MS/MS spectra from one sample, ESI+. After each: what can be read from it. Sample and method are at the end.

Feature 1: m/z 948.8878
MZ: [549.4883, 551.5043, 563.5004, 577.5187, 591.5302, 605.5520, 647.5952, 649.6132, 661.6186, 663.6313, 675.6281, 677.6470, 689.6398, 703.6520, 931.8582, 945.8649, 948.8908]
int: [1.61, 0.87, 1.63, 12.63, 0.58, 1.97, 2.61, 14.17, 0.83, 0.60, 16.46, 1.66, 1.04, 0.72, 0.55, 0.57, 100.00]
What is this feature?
Ion C60H118NO6+, likely [M+NH4]+ of C60H114O6; structure open. Likely class: Glycerolipids. Estimated probability 1.00. Observed at 11.4 min.

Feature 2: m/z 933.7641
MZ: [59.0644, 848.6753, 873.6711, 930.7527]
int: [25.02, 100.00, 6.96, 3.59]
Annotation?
Composition C59H101N2O6+; not identified further. Another ion of the same compound would help confirm this. Estimated probability 0.96. Observed at 9.7 min.

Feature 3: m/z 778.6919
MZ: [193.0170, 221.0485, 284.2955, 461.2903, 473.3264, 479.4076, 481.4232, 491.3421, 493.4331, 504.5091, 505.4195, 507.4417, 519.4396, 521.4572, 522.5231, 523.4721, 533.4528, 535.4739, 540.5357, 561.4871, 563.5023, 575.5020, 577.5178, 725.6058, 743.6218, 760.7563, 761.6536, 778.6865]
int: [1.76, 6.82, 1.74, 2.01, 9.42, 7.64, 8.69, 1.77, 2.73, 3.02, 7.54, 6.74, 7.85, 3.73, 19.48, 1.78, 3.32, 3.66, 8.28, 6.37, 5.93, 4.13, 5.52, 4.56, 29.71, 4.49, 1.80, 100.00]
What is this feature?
Precursor ion composition C48H92NO6+; no structure assigned. Observed at 9.7 min.

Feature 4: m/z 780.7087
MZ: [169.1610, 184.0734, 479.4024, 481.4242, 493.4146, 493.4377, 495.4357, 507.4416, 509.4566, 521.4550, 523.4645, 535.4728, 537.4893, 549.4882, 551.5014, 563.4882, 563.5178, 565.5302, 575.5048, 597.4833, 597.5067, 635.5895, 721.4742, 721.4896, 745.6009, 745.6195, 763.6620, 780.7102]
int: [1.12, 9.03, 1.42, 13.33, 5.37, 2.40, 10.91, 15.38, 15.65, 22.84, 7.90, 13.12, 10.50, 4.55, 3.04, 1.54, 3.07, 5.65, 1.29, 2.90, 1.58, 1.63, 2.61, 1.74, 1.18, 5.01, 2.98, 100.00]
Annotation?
Formula only (level 4): ion C48H94NO6+; adduct uncertain. Observed at 10.0 min.

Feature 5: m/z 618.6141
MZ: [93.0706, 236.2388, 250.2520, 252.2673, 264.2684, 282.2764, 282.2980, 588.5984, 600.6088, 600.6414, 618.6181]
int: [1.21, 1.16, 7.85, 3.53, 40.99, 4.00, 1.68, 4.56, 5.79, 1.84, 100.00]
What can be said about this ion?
Ion C41H80NO2+, likely [M+H-H2O]+ of C41H81NO3; structure open. Likely class: Sphingolipids. Estimated probability 0.99. Observed at 10.4 min.

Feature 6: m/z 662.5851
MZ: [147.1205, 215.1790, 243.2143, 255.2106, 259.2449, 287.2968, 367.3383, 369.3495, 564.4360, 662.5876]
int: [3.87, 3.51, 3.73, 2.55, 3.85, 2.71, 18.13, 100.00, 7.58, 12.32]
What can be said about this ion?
[M+NH4]+ of CE 18:4, C45H72O2 (rule-based lipid annotation). Double-bond position and branching are not determined. Observed at 10.3 min.

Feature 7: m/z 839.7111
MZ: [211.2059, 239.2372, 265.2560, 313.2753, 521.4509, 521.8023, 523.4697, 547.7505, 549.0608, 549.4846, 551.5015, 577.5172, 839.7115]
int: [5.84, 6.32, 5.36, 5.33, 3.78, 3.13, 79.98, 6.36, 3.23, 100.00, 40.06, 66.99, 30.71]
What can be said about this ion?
Best ion formula, uncertain: C52H96NaO6+. Observed at 10.3 min.

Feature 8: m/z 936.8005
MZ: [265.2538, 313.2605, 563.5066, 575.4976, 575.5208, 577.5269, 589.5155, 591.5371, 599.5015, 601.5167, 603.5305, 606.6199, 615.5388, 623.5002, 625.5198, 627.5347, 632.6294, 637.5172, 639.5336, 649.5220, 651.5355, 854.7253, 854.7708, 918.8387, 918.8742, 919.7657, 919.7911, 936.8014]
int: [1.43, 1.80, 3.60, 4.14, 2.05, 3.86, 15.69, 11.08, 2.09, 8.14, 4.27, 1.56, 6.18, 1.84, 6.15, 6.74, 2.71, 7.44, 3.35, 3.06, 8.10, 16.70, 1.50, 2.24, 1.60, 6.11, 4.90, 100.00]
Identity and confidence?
Composition C60H106NO6+; not identified further. Likely class: Glycerolipids. Estimated probability 0.98. Observed at 10.3 min.

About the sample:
Species named by the depositors: Homo sapiens/Rattus norvegicus
Study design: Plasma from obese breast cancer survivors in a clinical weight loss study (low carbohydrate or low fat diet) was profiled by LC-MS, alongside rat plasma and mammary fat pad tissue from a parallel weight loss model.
Run details: method: QTOF positive mode
Study: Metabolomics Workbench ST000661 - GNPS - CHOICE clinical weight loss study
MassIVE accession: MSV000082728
